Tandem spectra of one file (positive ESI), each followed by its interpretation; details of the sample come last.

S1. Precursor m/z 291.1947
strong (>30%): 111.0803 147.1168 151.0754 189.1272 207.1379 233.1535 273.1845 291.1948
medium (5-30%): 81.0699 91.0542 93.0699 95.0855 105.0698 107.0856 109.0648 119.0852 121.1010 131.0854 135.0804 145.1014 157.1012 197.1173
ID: Ion formula C18H27O3+; adduct and structure open. (p = 0.99). RT = 198 s.
Assigned peaks: 81.0699 C6H9+; 91.0542 C7H7+; 93.0699 C7H9+; 95.0855 C7H11+; 105.0698 C8H9+; 107.0856 C8H11+; 109.0648 C7H9O+; 111.0803 C7H11O+; 119.0852 C9H11+; 121.1010 C9H13+; 131.0854 C10H11+; 135.0804 C9H11O+; 145.1014 C11H13+; 147.1168 C11H15+; 151.0754 C9H11O2+; 157.1012 C12H13+; 189.1272 C13H17O+; 197.1173 C11H17O3+ loss of C7H10; 207.1379 C13H19O2+ loss of C5H8O; 233.1535 C15H21O2+ loss of C3H6O; 273.1845 C18H25O2+ loss of H2O; 291.1948 precursor

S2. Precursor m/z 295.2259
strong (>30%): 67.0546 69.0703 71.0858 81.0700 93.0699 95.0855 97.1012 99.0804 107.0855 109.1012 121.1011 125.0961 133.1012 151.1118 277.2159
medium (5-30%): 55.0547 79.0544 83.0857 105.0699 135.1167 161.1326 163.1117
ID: Ion formula C18H31O3+; adduct and structure open. (p = 1.00). RT = 223 s.
Assigned peaks: 55.0547 C4H7+; 67.0546 C5H7+; 69.0703 C5H9+; 71.0858 C5H11+; 79.0544 C6H7+; 81.0700 C6H9+; 83.0857 C6H11+; 93.0699 C7H9+; 95.0855 C7H11+; 97.1012 C7H13+; 99.0804 C6H11O+; 105.0699 C8H9+; 107.0855 C8H11+; 109.1012 C8H13+; 121.1011 C9H13+; 125.0961 C8H13O+; 133.1012 C10H13+; 135.1167 C10H15+; 151.1118 C10H15O+; 161.1326 C12H17+; 163.1117 C11H15O+; 277.2159 C18H29O2+ loss of H2O

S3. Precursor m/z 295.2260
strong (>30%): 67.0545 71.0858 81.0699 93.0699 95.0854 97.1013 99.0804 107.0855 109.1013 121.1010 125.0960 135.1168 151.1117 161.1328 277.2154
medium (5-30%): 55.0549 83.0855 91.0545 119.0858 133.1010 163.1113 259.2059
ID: Ion formula C18H31O3+; adduct and structure open. (p = 1.00). RT = 207 s.
Assigned peaks: 55.0549 C4H7+; 67.0545 C5H7+; 71.0858 C5H11+; 81.0699 C6H9+; 83.0855 C6H11+; 91.0545 C7H7+; 93.0699 C7H9+; 95.0854 C7H11+; 97.1013 C7H13+; 99.0804 C6H11O+; 107.0855 C8H11+; 109.1013 C8H13+; 119.0858 C9H11+; 121.1010 C9H13+; 125.0960 C8H13O+; 133.1010 C10H13+; 135.1168 C10H15+; 151.1117 C10H15O+; 161.1328 C12H17+; 163.1113 C11H15O+; 259.2059 C18H27O+ loss of 2 H2O; 277.2154 C18H29O2+ loss of H2O

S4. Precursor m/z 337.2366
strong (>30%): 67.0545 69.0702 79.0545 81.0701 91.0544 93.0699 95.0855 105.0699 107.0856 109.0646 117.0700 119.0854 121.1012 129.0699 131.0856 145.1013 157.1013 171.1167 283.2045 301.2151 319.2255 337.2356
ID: Ion formula C20H33O4+; adduct and structure open. (p = 1.00). RT = 210 s.
Assigned peaks: 67.0545 C5H7+; 69.0702 C5H9+; 79.0545 C6H7+; 81.0701 C6H9+; 91.0544 C7H7+; 93.0699 C7H9+; 95.0855 C7H11+; 105.0699 C8H9+; 107.0856 C8H11+; 109.0646 C7H9O+; 117.0700 C9H9+; 119.0854 C9H11+; 121.1012 C9H13+; 129.0699 C10H9+; 131.0856 C10H11+; 145.1013 C11H13+; 157.1013 C12H13+; 171.1167 C13H15+; 283.2045 C20H27O+ loss of 3 H2O; 301.2151 C20H29O2+ loss of 2 H2O; 319.2255 C20H31O3+ loss of H2O; 337.2356 precursor

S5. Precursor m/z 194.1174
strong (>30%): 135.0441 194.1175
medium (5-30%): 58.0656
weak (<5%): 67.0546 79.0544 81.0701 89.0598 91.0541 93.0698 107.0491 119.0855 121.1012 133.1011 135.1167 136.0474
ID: Ion formula C11H16NO2+; adduct and structure open. (p = 1.00). RT = 224 s.
Assigned peaks: 58.0656 C3H8N+; 93.0698 C7H9+; 107.0491 C7H7O+ loss of C4H9NO; 133.1011 C10H13+ loss of CH3NO2; 135.0441 C8H7O2+ loss of C3H9N; 194.1175 precursor
Chance of each structure for C11H16NO2 [M]+: (4-carboxyphenyl)methyl-trimethylazanium, C[N+](C)(C)Cc1ccc(C(=O)O)cc1, p=0.30; something else, p=0.70

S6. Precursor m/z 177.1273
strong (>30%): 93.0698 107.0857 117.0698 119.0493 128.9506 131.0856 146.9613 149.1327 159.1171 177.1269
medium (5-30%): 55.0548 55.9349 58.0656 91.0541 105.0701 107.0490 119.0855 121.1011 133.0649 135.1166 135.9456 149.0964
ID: Ion formula C12H17O+; adduct and structure open. (p = 0.99). RT = 156 s.
Assigned peaks: 55.0548 C4H7+; 91.0541 C7H7+ loss of C5H10O; 93.0698 C7H9+ loss of C5H8O; 105.0701 C8H9+ loss of C4H8O; 107.0490 C7H7O+ loss of C5H10; 107.0857 C8H11+ loss of C4H6O; 117.0698 C9H9+ loss of C3H8O; 119.0493 C8H7O+ loss of C4H10; 119.0855 C9H11+ loss of C3H6O; 121.1011 C9H13+ loss of C3H4O; 131.0856 C10H11+ loss of C2H6O; 133.0649 C9H9O+ loss of C3H8; 135.1166 C10H15+ loss of C2H2O; 149.0964 C10H13O+ loss of C2H4; 149.1327 C11H17+ loss of CO; 159.1171 C12H15+ loss of H2O; 177.1269 precursor
Chance of each structure for C12H18O2 [M+H-H2O]+: CC(C)CC1OC(=O)C2=CCCCC21, p=0.07; Sedanolide, CCCCC1OC(=O)C2=CCCCC21, p=0.03; something else, p=0.90

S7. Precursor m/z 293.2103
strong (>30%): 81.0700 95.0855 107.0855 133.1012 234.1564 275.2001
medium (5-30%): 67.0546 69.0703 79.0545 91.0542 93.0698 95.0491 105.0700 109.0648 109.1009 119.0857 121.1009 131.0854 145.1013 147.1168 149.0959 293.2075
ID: Ion formula C18H29O3+; adduct and structure open. Class: Fatty Acyls. (p = 1.00). RT = 176 s.
Assigned peaks: 67.0546 C5H7+; 69.0703 C5H9+; 79.0545 C6H7+; 81.0700 C6H9+; 91.0542 C7H7+; 93.0698 C7H9+; 95.0491 C6H7O+; 95.0855 C7H11+; 105.0700 C8H9+; 107.0855 C8H11+; 109.0648 C7H9O+; 109.1009 C8H13+; 119.0857 C9H11+; 121.1009 C9H13+; 131.0854 C10H11+; 133.1012 C10H13+; 145.1013 C11H13+; 147.1168 C11H15+; 149.0959 C10H13O+; 275.2001 C18H27O2+ loss of H2O

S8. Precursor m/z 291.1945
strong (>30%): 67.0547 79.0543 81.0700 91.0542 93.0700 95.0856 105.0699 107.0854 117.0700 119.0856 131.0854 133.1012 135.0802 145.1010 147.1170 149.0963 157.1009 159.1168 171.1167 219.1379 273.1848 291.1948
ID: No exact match. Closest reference: FA 18:4+1O, CCC=CCC1C(=O)C=CC1CCCCCCCC(=O)O ([M+H-H2O]+ 275.2006), shifted by +15.9949 (+O). Ion formula C18H27O3+. Most simply an extra oxygen (hydroxylated or oxidized form), position undetermined. Treat the relationship as a lead only. RT = 208 s.
Assigned peaks: 79.0543 C6H7+; 81.0700 C6H9+; 91.0542 C7H7+; 93.0700 C7H9+; 95.0856 C7H11+; 105.0699 C8H9+; 107.0854 C8H11+; 117.0700 C9H9+; 119.0856 C9H11+; 131.0854 C10H11+; 133.1012 C10H13+; 135.0802 C9H11O+; 145.1010 C11H13+; 147.1170 C11H15+; 149.0963 C10H13O+; 157.1009 C12H13+; 159.1168 C12H15+; 171.1167 C13H15+; 219.1379 C14H19O2+ loss of C4H8O; 273.1848 C18H25O2+ loss of H2O; 291.1948 precursor

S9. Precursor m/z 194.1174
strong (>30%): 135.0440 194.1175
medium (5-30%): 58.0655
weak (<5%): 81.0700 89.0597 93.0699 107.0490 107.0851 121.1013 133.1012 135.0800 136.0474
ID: Ion formula C11H16NO2+; adduct and structure open. (p = 1.00). RT = 158 s.
Assigned peaks: 58.0655 C3H8N+; 107.0490 C7H7O+ loss of C4H9NO; 135.0440 C8H7O2+ loss of C3H9N; 194.1175 precursor
Chance of each structure for C11H16NO2 [M]+: (4-carboxyphenyl)methyl-trimethylazanium, C[N+](C)(C)Cc1ccc(C(=O)O)cc1, p=0.30; something else, p=0.70

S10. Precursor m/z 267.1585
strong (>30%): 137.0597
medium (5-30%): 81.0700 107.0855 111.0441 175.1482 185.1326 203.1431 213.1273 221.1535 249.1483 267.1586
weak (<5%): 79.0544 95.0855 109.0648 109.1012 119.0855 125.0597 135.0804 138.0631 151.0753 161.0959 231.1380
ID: Ion formula C15H23O4+; adduct and structure open. (p = 1.00). RT = 214 s.
Assigned peaks: 81.0700 C6H9+; 107.0855 C8H11+; 109.0648 C7H9O+; 111.0441 C6H7O2+; 119.0855 C9H11+; 125.0597 C7H9O2+; 137.0597 C8H9O2+; 175.1482 C13H19+ loss of C2H4O4; 185.1326 C14H17+ loss of CH6O4; 203.1431 C14H19O+ loss of CH2O2 + H2O; 213.1273 C15H17O+ loss of 3 H2O; 221.1535 C14H21O2+ loss of CH2O2; 231.1380 C15H19O2+ loss of 2 H2O; 249.1483 C15H21O3+ loss of H2O; 267.1586 precursor

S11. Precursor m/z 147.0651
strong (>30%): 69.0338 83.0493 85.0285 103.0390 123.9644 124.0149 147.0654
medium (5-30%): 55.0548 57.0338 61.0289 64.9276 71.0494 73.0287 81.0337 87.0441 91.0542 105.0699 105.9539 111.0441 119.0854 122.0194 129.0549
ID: Ion formula C6H11O4+; adduct and structure open. (p = 1.00). RT = 179 s.
Assigned peaks: 55.0548 C4H7+ loss of C2H4O4; 57.0338 C3H5O+ loss of C3H6O3; 61.0289 C2H5O2+ loss of C4H6O2; 69.0338 C4H5O+ loss of C2H6O3; 71.0494 C4H7O+ loss of C2H4O3; 73.0287 C3H5O2+ loss of C3H6O2; 81.0337 C5H5O+ loss of CH6O3; 83.0493 C5H7O+ loss of CH2O2 + H2O; 85.0285 C4H5O2+ loss of C2H6O2; 87.0441 C4H7O2+ loss of C2H4O2; 103.0390 C4H7O3+ loss of C2H4O; 111.0441 C6H7O2+ loss of 2 H2O; 129.0549 C6H9O3+ loss of H2O; 147.0654 precursor
Chance of each structure: Isosorbide, OC1COC2C(O)COC12 as [M+H]+, p=0.21; 1,5-anhydro-glucitol, OCC1OCC(O)C(O)C1O as [M+H-H2O]+, p=0.08; Arabino-2-deoxyhexose, OCC1OC(O)CC(O)C1O as [M+H-H2O]+, p=0.07; 2-[(1R)-1,2-dihydroxyethyl]oxolane-3,4-diol, OCC(O)C1OCC(O)C1O as [M+H-H2O]+, p=0.05; 5-[(1R)-1,2-dihydroxyethyl]oxolane-2,4-diol, OCC(O)C1OC(O)CC1O as [M+H-H2O]+, p=0.03; something else, p=0.56

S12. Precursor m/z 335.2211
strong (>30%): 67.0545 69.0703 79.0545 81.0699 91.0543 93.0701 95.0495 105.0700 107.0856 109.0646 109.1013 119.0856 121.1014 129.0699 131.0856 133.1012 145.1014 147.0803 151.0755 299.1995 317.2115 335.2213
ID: Ion formula C20H31O4+; adduct and structure open. (p = 1.00). RT = 171 s.
Assigned peaks: 67.0545 C5H7+; 69.0703 C5H9+; 79.0545 C6H7+; 81.0699 C6H9+; 91.0543 C7H7+; 93.0701 C7H9+; 95.0495 C6H7O+; 105.0700 C8H9+; 107.0856 C8H11+; 109.0646 C7H9O+; 109.1013 C8H13+; 119.0856 C9H11+; 121.1014 C9H13+; 129.0699 C10H9+; 131.0856 C10H11+; 133.1012 C10H13+; 145.1014 C11H13+; 147.0803 C10H11O+; 151.0755 C9H11O2+; 299.1995 C20H27O2+ loss of 2 H2O; 317.2115 C20H29O3+ loss of H2O; 335.2213 precursor

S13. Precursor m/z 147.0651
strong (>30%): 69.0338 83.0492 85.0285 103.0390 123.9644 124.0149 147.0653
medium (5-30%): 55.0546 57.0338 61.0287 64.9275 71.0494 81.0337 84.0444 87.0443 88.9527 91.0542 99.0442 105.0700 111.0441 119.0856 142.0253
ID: Ion formula C6H11O4+; adduct and structure open. (p = 1.00). RT = 162 s.
Assigned peaks: 55.0546 C4H7+ loss of C2H4O4; 57.0338 C3H5O+ loss of C3H6O3; 61.0287 C2H5O2+ loss of C4H6O2; 69.0338 C4H5O+ loss of C2H6O3; 71.0494 C4H7O+ loss of C2H4O3; 81.0337 C5H5O+ loss of CH6O3; 83.0492 C5H7O+ loss of CH2O2 + H2O; 85.0285 C4H5O2+ loss of C2H6O2; 87.0443 C4H7O2+ loss of C2H4O2; 99.0442 C5H7O2+ loss of CH4O2; 103.0390 C4H7O3+ loss of C2H4O; 111.0441 C6H7O2+ loss of 2 H2O; 147.0653 precursor
Chance of each structure: Isosorbide, OC1COC2C(O)COC12 as [M+H]+, p=0.21; 1,5-anhydro-glucitol, OCC1OCC(O)C(O)C1O as [M+H-H2O]+, p=0.08; Arabino-2-deoxyhexose, OCC1OC(O)CC(O)C1O as [M+H-H2O]+, p=0.07; 2-[(1R)-1,2-dihydroxyethyl]oxolane-3,4-diol, OCC(O)C1OCC(O)C1O as [M+H-H2O]+, p=0.05; 5-[(1R)-1,2-dihydroxyethyl]oxolane-2,4-diol, OCC(O)C1OC(O)CC1O as [M+H-H2O]+, p=0.03; something else, p=0.56

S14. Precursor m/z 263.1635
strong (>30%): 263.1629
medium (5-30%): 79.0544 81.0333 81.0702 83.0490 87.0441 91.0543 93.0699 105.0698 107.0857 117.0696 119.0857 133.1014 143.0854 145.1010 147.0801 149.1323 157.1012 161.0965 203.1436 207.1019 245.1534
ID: Ion formula C16H23O3+; adduct and structure open. (p = 1.00). RT = 193 s.
Assigned peaks: 79.0544 C6H7+; 81.0333 C5H5O+; 81.0702 C6H9+; 83.0490 C5H7O+; 87.0441 C4H7O2+; 91.0543 C7H7+; 93.0699 C7H9+; 105.0698 C8H9+; 107.0857 C8H11+; 117.0696 C9H9+; 119.0857 C9H11+; 133.1014 C10H13+; 143.0854 C11H11+; 145.1010 C11H13+; 147.0801 C10H11O+; 149.1323 C11H17+; 157.1012 C12H13+; 161.0965 C11H13O+; 203.1436 C14H19O+ loss of C2H4O2; 207.1019 C12H15O3+ loss of C4H8; 245.1534 C16H21O2+ loss of H2O; 263.1629 precursor

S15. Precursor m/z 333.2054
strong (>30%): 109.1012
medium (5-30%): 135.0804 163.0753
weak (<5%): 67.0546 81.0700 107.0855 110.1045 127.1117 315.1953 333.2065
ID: Ion formula C20H29O4+; adduct and structure open. Class: Prenol lipids. (p = 1.00). RT = 191 s.
Assigned peaks: 67.0546 C5H7+; 109.1012 C8H13+; 135.0804 C9H11O+; 163.0753 C10H11O2+; 333.2065 precursor

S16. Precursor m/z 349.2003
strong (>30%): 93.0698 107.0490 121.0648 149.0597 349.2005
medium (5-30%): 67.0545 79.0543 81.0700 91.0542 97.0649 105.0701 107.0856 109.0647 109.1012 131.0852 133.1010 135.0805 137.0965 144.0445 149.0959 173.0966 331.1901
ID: Ion C20H29O5+, likely [M+H]+ of C20H28O5; structure open. (p = 0.74). RT = 162 s.
Assigned peaks: 67.0545 C5H7+; 79.0543 C6H7+; 81.0700 C6H9+; 91.0542 C7H7+; 93.0698 C7H9+; 97.0649 C6H9O+; 105.0701 C8H9+; 107.0490 C7H7O+; 107.0856 C8H11+; 109.0647 C7H9O+; 109.1012 C8H13+; 121.0648 C8H9O+; 131.0852 C10H11+; 133.1010 C10H13+; 135.0805 C9H11O+; 137.0965 C9H13O+; 149.0597 C9H9O2+; 149.0959 C10H13O+; 173.0966 C12H13O+; 331.1901 C20H27O4+ loss of H2O; 349.2005 precursor

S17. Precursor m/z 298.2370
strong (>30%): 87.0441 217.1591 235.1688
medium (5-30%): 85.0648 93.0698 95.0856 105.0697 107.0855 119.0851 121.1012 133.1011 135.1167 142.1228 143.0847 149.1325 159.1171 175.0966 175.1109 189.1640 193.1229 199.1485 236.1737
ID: Ion C17H32NO3+, likely [M+NH4]+ of C17H28O3; structure open. (p = 0.96). RT = 159 s.
Assigned peaks: 85.0648 C5H9O+; 87.0441 C4H7O2+; 93.0698 C7H9+; 95.0856 C7H11+; 105.0697 C8H9+; 107.0855 C8H11+; 119.0851 C9H11+; 121.1012 C9H13+; 133.1011 C10H13+; 135.1167 C10H15+; 143.0847 C11H11+; 149.1325 C11H17+; 159.1171 C12H15+; 189.1640 C14H21+; 199.1485 C15H19+ loss of C2H13NO3; 217.1591 C15H21O+ loss of C2H11NO2; 235.1688 C15H23O2+ loss of C2H9NO
Chance of each structure for C17H28O3 [M+NH4]+: CCOC(=O)C=C(C)C=CCC(C)CCC1OC1(C)C, p=0.05; CCOC1CC(C)(C)C2CCC3(C)CC12CCC(=O)O3, p=0.05; something else, p=0.90

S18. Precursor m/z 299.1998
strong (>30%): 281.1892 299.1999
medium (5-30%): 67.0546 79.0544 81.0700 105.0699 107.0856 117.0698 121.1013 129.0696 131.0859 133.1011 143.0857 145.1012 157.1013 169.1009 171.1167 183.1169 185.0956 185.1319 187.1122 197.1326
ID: Ion formula C20H27O2+; adduct and structure open. (p = 1.00). RT = 186 s.
Assigned peaks: 67.0546 C5H7+; 79.0544 C6H7+; 81.0700 C6H9+; 105.0699 C8H9+; 107.0856 C8H11+; 117.0698 C9H9+; 121.1013 C9H13+; 129.0696 C10H9+; 131.0859 C10H11+; 133.1011 C10H13+; 143.0857 C11H11+; 145.1012 C11H13+; 157.1013 C12H13+; 169.1009 C13H13+; 171.1167 C13H15+; 183.1169 C14H15+; 185.0956 C13H13O+; 185.1319 C14H17+; 187.1122 C13H15O+; 197.1326 C15H17+; 281.1892 C20H25O+ loss of H2O; 299.1999 precursor

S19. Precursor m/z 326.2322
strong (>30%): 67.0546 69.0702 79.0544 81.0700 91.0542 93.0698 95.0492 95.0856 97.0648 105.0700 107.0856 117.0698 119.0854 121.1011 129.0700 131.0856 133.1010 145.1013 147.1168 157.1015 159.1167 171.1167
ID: Ion C18H32NO4+, likely [M+NH4]+ of C18H28O4; structure open. (p = 0.97). RT = 215 s.
Assigned peaks: 67.0546 C5H7+; 69.0702 C5H9+; 79.0544 C6H7+; 81.0700 C6H9+; 91.0542 C7H7+; 93.0698 C7H9+; 95.0492 C6H7O+; 95.0856 C7H11+; 97.0648 C6H9O+; 105.0700 C8H9+; 107.0856 C8H11+; 117.0698 C9H9+; 119.0854 C9H11+; 121.1011 C9H13+; 129.0700 C10H9+; 131.0856 C10H11+; 133.1010 C10H13+; 145.1013 C11H13+; 147.1168 C11H15+; 157.1015 C12H13+; 159.1167 C12H15+; 171.1167 C13H15+

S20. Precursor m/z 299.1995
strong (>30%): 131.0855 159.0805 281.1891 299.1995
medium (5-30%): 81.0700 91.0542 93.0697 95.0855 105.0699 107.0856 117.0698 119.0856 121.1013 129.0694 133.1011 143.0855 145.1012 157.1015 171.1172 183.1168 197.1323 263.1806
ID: Ion formula C20H27O2+; adduct and structure open. (p = 1.00). RT = 197 s.
Assigned peaks: 81.0700 C6H9+; 91.0542 C7H7+; 93.0697 C7H9+; 95.0855 C7H11+; 105.0699 C8H9+; 107.0856 C8H11+; 117.0698 C9H9+; 119.0856 C9H11+; 121.1013 C9H13+; 129.0694 C10H9+; 131.0855 C10H11+; 133.1011 C10H13+; 143.0855 C11H11+; 145.1012 C11H13+; 157.1015 C12H13+; 159.0805 C11H11O+; 171.1172 C13H15+; 183.1168 C14H15+; 197.1323 C15H17+; 263.1806 C20H23+ loss of 2 H2O; 281.1891 C20H25O+ loss of H2O; 299.1995 precursor

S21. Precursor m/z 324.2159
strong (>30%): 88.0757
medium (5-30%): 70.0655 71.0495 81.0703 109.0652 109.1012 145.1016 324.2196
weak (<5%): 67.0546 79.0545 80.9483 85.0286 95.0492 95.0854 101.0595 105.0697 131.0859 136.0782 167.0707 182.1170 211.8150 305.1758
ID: Ion formula C18H30NO4+; adduct and structure open. (p = 0.99). RT = 156 s.
Assigned peaks: 71.0495 C4H7O+; 81.0703 C6H9+; 101.0595 C5H9O2+; 109.0652 C7H9O+; 109.1012 C8H13+; 145.1016 C11H13+; 324.2196 precursor

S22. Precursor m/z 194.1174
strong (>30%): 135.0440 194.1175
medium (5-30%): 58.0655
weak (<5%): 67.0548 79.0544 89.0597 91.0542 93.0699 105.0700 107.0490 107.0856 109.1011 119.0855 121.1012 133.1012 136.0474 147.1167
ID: Ion formula C11H16NO2+; adduct and structure open. (p = 1.00). RT = 202 s.
Assigned peaks: 58.0655 C3H8N+; 107.0490 C7H7O+ loss of C4H9NO; 133.1012 C10H13+ loss of CH3NO2; 135.0440 C8H7O2+ loss of C3H9N; 194.1175 precursor
Chance of each structure for C11H16NO2 [M]+: (4-carboxyphenyl)methyl-trimethylazanium, C[N+](C)(C)Cc1ccc(C(=O)O)cc1, p=0.30; something else, p=0.70

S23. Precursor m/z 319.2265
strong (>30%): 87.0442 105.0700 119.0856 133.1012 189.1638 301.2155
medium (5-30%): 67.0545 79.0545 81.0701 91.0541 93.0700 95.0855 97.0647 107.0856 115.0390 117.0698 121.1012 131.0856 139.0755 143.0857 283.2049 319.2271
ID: Ion formula C20H31O3+; adduct and structure open. (p = 1.00). RT = 224 s.
Assigned peaks: 67.0545 C5H7+; 79.0545 C6H7+; 81.0701 C6H9+; 87.0442 C4H7O2+; 91.0541 C7H7+; 93.0700 C7H9+; 95.0855 C7H11+; 97.0647 C6H9O+; 105.0700 C8H9+; 107.0856 C8H11+; 115.0390 C5H7O3+; 117.0698 C9H9+; 119.0856 C9H11+; 121.1012 C9H13+; 131.0856 C10H11+; 133.1012 C10H13+; 139.0755 C8H11O2+; 143.0857 C11H11+; 189.1638 C14H21+; 283.2049 C20H27O+ loss of 2 H2O; 301.2155 C20H29O2+ loss of H2O; 319.2271 precursor

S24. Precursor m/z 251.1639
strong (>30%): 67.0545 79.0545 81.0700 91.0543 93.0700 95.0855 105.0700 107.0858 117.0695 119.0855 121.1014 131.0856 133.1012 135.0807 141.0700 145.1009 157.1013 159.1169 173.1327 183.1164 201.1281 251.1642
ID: Ion formula C15H23O3+; adduct and structure open. (p = 1.00). RT = 222 s.
Assigned peaks: 67.0545 C5H7+; 79.0545 C6H7+; 81.0700 C6H9+; 91.0543 C7H7+; 93.0700 C7H9+; 95.0855 C7H11+; 105.0700 C8H9+; 107.0858 C8H11+; 117.0695 C9H9+; 119.0855 C9H11+; 121.1014 C9H13+; 131.0856 C10H11+; 133.1012 C10H13+; 135.0807 C9H11O+; 145.1009 C11H13+; 157.1013 C12H13+ loss of C3H10O3; 159.1169 C12H15+ loss of C3H8O3; 173.1327 C13H17+ loss of C2H6O3; 183.1164 C14H15+ loss of CH8O3; 201.1281 C14H17O+ loss of CH6O2; 251.1642 precursor

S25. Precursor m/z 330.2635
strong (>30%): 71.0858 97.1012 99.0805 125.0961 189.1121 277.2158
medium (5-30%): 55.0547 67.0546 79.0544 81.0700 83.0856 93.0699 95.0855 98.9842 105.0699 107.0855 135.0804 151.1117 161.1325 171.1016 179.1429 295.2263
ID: Ion formula C18H36NO4+; adduct and structure open. (p = 1.00). RT = 223 s.
Assigned peaks: 55.0547 C4H7+; 67.0546 C5H7+; 71.0858 C5H11+; 79.0544 C6H7+; 81.0700 C6H9+; 83.0856 C6H11+; 93.0699 C7H9+; 95.0855 C7H11+; 97.1012 C7H13+; 99.0805 C6H11O+; 105.0699 C8H9+; 107.0855 C8H11+; 125.0961 C8H13O+; 135.0804 C9H11O+; 151.1117 C10H15O+; 161.1325 C12H17+; 171.1016 C9H15O3+; 179.1429 C12H19O+; 189.1121 C9H17O4+; 277.2158 C18H29O2+ loss of 2 H2O + NH3; 295.2263 C18H31O3+ loss of H2O + NH3

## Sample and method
Source given for the study: environmental samples
MS platform: Q Exactive
Preparation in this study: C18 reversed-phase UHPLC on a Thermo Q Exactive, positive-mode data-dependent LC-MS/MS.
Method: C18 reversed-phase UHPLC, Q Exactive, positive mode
Study: EMP 500 Metabolomics
Keywords: EMP500, Earth Microbiome Project, Metabolomics
